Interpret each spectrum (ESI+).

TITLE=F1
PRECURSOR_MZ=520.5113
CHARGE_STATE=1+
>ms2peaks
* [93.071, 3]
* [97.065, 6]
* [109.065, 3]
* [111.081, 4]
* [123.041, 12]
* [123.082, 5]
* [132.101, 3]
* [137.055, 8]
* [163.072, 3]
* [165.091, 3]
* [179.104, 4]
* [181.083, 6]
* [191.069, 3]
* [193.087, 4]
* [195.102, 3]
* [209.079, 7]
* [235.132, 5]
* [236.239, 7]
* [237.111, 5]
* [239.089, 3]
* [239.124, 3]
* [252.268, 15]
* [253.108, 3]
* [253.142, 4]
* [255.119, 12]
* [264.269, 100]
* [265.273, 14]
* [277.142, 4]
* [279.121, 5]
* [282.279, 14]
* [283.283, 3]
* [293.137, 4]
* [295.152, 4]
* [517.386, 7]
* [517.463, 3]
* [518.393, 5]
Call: Fragments are those of a ceramide. Mass fits Cer 18:1;O2/16:0, C34H67NO3, as [M+H-H2O]+. RT = 10.8 min.
Assigned peaks: 97.065 C6H9O+; 123.082 C8H11O+; 236.239 C16H30N+; 252.268 C17H34N+; 264.269 C18H34N+; 282.279 C18H36NO+

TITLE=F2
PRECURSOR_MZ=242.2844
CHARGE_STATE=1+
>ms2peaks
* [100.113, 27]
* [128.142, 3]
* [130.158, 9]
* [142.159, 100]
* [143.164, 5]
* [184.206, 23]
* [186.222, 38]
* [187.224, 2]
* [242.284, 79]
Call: Tetrabutylammonium, CCCC[N+](CCCC)(CCCC)CCCC; C16H36N, [M]+. No standard was run. Likely class: Organonitrogen compounds. Confidence 0.97. RT = 12.1 min.
Possible structures for C16H36N [M]+ (probability): Tetrabutylammonium, CCCC[N+](CCCC)(CCCC)CCCC 0.97; not listed 0.03
Assigned peaks: 100.113 C6H14N+; 130.158 C8H20N+; 142.159 C9H20N+; 184.206 C12H26N+ (loss of C4H10); 186.222 C12H28N+ (loss of C4H8); 242.284 C16H36N+ precursor

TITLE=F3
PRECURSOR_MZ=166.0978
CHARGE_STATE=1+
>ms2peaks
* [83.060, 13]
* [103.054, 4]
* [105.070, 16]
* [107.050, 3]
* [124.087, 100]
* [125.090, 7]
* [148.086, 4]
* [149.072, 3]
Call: Best ion formula, uncertain: C8H12N3O+. Confidence 0.63. RT = 10.9 min.
Assigned peaks: 83.060 C4H7N2+ (loss of C4H5NO); 124.087 C6H10N3+ (loss of C2H2O)

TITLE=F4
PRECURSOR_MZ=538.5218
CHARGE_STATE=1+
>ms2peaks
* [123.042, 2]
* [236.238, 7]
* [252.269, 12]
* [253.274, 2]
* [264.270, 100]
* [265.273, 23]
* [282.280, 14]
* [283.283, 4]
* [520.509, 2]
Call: Level 3: Cer 18:1;O2/16:0 | C34H67NO3 | [M+H]+. RT = 10.7 min.
Assigned peaks: 236.238 C16H30N+; 252.269 C17H34N+; 264.270 C18H34N+; 282.280 C18H36NO+

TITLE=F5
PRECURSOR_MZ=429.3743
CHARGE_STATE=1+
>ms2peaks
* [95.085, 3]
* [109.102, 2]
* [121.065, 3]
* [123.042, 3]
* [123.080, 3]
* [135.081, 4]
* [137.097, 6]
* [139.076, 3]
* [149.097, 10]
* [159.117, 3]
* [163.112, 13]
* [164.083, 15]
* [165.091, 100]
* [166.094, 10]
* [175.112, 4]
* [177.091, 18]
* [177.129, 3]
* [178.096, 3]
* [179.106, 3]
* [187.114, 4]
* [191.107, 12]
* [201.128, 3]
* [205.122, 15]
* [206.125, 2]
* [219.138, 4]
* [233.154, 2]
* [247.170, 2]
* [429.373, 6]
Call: Likely formula C29H48O2 ([M+H]+, ion C29H49O2+). Likely class: Prenol lipids. Confidence 0.73. RT = 10.6 min.
Possible structures for C29H48O2 [M+H]+ (probability): C=C(C)CCCC(C)CCCC(C)CCCC1(C)CCc2c(C)c(O)c(C)c(C)c2O1 0.30; C=C(C)C(CCC(C)CCCC(C)C)CCC1(C)CCc2c(C)c(O)c(C)c(C)c2O1 0.03; not listed 0.67
Assigned peaks: 135.081 C9H11O+; 137.097 C9H13O+; 149.097 C10H13O+; 163.112 C11H15O+; 165.091 C10H13O2+; 177.091 C11H13O2+; 191.107 C12H15O2+; 205.122 C13H17O2+; 219.138 C14H19O2+; 429.373 C29H49O2+ precursor

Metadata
Sample origin: Homo sapiens
MS platform: maXis
Material: infant stool
Method: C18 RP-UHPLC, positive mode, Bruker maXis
Clinical group: preterm infant
Study: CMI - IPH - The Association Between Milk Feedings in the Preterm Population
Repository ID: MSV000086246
